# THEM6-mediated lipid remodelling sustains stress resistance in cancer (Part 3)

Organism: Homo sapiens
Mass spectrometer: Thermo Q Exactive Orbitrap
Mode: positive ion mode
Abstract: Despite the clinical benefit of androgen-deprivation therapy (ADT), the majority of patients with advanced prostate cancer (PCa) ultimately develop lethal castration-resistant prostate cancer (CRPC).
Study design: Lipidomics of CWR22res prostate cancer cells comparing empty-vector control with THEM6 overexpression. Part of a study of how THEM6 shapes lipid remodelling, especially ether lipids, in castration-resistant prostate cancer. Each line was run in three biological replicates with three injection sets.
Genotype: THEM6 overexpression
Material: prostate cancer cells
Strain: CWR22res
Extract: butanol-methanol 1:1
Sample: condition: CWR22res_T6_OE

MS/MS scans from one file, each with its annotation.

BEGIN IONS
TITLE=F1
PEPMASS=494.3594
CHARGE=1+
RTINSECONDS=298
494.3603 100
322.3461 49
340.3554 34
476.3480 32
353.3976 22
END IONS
Composition C25H53NO6P+; not identified further.
Peak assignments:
- 494.3603 C25H53NO6P+ (precursor)
- 476.3480 C25H51NO5P+ loss of H2O
- 340.3554 C22H46NO+
- 322.3461 C22H44N+

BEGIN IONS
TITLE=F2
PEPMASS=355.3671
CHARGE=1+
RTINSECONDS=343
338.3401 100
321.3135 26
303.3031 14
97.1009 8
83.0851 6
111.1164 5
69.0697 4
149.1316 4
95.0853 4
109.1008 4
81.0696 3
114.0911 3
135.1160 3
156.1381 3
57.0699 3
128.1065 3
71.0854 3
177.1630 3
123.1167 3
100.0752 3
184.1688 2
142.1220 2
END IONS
Tentative composition C22H47N2O+.
Peak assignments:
- 338.3401 C22H44NO+ loss of NH3
- 149.1316 C11H17+
- 111.1164 C8H15+
- 97.1009 C7H13+
- 95.0853 C7H11+
- 83.0851 C6H11+
- 69.0697 C5H9+

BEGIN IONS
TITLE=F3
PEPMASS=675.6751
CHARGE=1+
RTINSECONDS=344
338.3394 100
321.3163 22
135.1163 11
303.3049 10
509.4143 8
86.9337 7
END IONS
Composition C44H87N2O2+; not identified further.
Peak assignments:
- 338.3394 C22H44NO+
- 303.3049 C22H39+
- 135.1163 C10H15+

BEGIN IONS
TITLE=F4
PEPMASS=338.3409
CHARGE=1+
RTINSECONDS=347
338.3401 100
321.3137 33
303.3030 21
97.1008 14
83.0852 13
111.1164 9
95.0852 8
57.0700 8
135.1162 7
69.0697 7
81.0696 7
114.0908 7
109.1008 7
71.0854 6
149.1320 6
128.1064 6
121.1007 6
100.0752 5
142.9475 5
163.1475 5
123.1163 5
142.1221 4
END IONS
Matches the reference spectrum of FA 22:1 amide: C22H43NO, ion [M+H]+. Belongs to fatty acid amide. May be an in-source fragment of F2.
Peak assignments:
- 338.3401 C22H44NO+ (precursor)
- 321.3137 C22H41O+ loss of NH3
- 303.3030 C22H39+ loss of H2O + NH3
- 163.1475 C12H19+
- 149.1320 C11H17+
- 142.1221 C8H16NO+
- 135.1162 C10H15+
- 128.1064 C7H14NO+
- 123.1163 C9H15+
- 121.1007 C9H13+
- 114.0908 C6H12NO+
- 111.1164 C8H15+
- 109.1008 C8H13+
- 100.0752 C5H10NO+
- 97.1008 C7H13+
- 95.0852 C7H11+
- 83.0852 C6H11+
- 81.0696 C6H9+
- 71.0854 C5H11+
- 69.0697 C5H9+
- 57.0700 C4H9+

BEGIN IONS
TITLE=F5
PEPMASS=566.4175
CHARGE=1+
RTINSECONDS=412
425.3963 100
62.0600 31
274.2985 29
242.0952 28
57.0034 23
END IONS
Fragments are those of a lysophosphatidylethanolamine. Mass fits LPE 24:0, C29H60NO7P, as [M+H]+.
Peak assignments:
- 425.3963 C27H53O3+
- 62.0600 C2H8NO+

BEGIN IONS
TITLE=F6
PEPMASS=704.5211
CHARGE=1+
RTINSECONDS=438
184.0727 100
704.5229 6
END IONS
Level 3: PC 30:1 | C38H74NO8P | [M+H]+.
Peak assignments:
- 704.5229 C38H75NO8P+ (precursor)
- 184.0727 C5H15NO4P+

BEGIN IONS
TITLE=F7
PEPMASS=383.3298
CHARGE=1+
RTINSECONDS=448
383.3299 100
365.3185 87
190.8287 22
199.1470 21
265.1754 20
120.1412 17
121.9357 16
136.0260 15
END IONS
Ion C27H43O+, likely [M+H]+ of C27H42O; structure open. Likely class: Steroids and steroid derivatives.
Peak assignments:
- 383.3299 C27H43O+ (precursor)
- 365.3185 C27H41+ loss of H2O
- 199.1470 C15H19+
Structure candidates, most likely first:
- 7-dehydrodesmosterol, CC(C)=CCCC(C)C1CCC2C3=CC=C4CC(O)CCC4(C)C3CCC21C as [M+H]+ 0.46
- cholesta-5,7-dien-3beta,25-diol, CC(CCCC(C)(C)O)C1CCC2C3=CC=C4CC(O)CCC4(C)C3CCC21C as [M+H-H2O]+ 0.08
- CC(C)CCCC(C)C1CCC2C3=CC=C4CC(O)CCC4(C)C3=CCC21C as [M+H]+ 0.05
- cholesta-5,7-dien-3beta,24S-diol, CC(C)C(O)CCC(C)C1CCC2C3=CC=C4CC(O)CCC4(C)C3CCC21C as [M+H-H2O]+ 0.04
- other 0.37

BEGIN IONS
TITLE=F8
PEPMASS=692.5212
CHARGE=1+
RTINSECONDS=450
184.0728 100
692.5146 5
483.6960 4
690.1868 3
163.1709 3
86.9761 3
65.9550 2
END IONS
PC 29:0, C37H74NO8P, [M+H]+; phosphatidylcholine by its class-specific fragments. Sum composition; the individual chains are not resolved.
Peak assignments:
- 692.5146 C37H75NO8P+ (precursor)
- 184.0728 C5H15NO4P+

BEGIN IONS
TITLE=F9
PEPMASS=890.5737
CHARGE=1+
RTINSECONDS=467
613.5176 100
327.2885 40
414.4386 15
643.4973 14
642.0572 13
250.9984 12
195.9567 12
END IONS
[M+NH4]+ of PI 37:4, C46H81O13P (rule-based lipid annotation).
Peak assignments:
- 613.5176 C40H69O4+
- 327.2885 C20H39O3+

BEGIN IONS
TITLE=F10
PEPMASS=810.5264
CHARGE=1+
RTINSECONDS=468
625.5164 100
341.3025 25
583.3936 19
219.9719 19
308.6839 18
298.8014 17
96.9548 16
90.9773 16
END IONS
PS 38:5, C44H76NO10P, [M+H]+; phosphatidylserine by its class-specific fragments.
Peak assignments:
- 583.3936 C29H60O9P+
- 341.3025 C21H41O3+

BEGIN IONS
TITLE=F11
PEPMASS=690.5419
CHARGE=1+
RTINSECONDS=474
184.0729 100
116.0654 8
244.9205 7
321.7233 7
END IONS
[M+H]+ of PC O-30:1, C38H76NO7P.
Peak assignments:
- 184.0729 C5H15NO4P+

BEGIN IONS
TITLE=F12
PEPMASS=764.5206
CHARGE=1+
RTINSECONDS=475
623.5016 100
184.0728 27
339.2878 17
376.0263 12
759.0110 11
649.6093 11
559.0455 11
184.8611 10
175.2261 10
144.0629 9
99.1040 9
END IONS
Composition C43H75NO8P+; not identified further. Likely class: Glycerophospholipids.
Peak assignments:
- 623.5016 C41H67O4+
- 339.2878 C21H39O3+
- 184.0728 C5H15NO4P+

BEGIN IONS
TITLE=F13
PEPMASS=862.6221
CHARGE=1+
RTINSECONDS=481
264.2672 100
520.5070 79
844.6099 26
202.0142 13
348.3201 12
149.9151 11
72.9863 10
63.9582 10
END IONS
Ion C46H88NO13+, likely [M+H]+ of C46H87NO13; structure open. Likely class: Sphingolipids.
Peak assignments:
- 844.6099 C46H86NO12+ loss of H2O
- 520.5070 C34H66NO2+
- 264.2672 C18H34N+

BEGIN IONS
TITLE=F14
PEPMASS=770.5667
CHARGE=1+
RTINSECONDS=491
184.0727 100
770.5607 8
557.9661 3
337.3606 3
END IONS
Tentative composition C43H81NO8P+.
Peak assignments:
- 770.5607 C43H81NO8P+ (precursor)
- 184.0727 C5H15NO4P+

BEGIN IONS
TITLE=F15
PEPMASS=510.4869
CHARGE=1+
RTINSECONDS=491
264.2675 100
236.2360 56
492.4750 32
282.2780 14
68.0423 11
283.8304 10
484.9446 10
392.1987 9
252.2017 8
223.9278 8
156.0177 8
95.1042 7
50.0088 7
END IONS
Cer 32:1;O2, C32H63NO3, [M+H]+; ceramide by its class-specific fragments.
Peak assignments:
- 492.4750 C32H62NO2+ loss of H2O
- 282.2780 C18H36NO+
- 264.2675 C18H34N+
- 236.2360 C16H30N+

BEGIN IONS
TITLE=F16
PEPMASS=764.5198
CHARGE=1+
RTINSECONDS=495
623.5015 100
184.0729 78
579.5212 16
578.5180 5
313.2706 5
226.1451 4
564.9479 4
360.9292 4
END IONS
Composition C43H75NO8P+; not identified further. Likely class: Glycerophospholipids.
Peak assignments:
- 623.5015 C41H67O4+
- 184.0729 C5H15NO4P+

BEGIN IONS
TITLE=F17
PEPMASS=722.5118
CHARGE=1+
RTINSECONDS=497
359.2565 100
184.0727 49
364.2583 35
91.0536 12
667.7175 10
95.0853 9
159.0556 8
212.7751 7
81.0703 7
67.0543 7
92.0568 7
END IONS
Composition C41H73NO7P+; not identified further. Likely class: Glycerophospholipids.
Peak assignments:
- 364.2583 C18H39NO4P+
- 359.2565 C23H35O3+
- 184.0727 C5H15NO4P+
- 95.0853 C7H11+
- 91.0536 C7H7+
- 81.0703 C6H9+
- 67.0543 C5H7+

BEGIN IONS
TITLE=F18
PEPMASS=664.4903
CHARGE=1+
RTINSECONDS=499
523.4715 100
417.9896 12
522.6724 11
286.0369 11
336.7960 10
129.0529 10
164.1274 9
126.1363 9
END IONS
phosphatidylethanolamine; PE 30:0; C35H70NO8P; [M+H]+.
Peak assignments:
- 523.4715 C33H63O4+
- 164.1274 C7H18NO3+

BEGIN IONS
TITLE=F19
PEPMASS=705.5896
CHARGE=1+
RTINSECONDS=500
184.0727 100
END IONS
Composition C39H82N2O6P+; not identified further. Likely class: Sphingolipids.
Peak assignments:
- 184.0727 C5H15NO4P+

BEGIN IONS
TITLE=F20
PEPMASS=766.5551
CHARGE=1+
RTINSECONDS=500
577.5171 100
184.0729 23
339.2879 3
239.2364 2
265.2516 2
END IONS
Composition C40H81NO10P+; not identified further. Likely class: Glycerophospholipids.
Peak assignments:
- 577.5171 C37H69O4+
- 184.0729 C5H15NO4P+
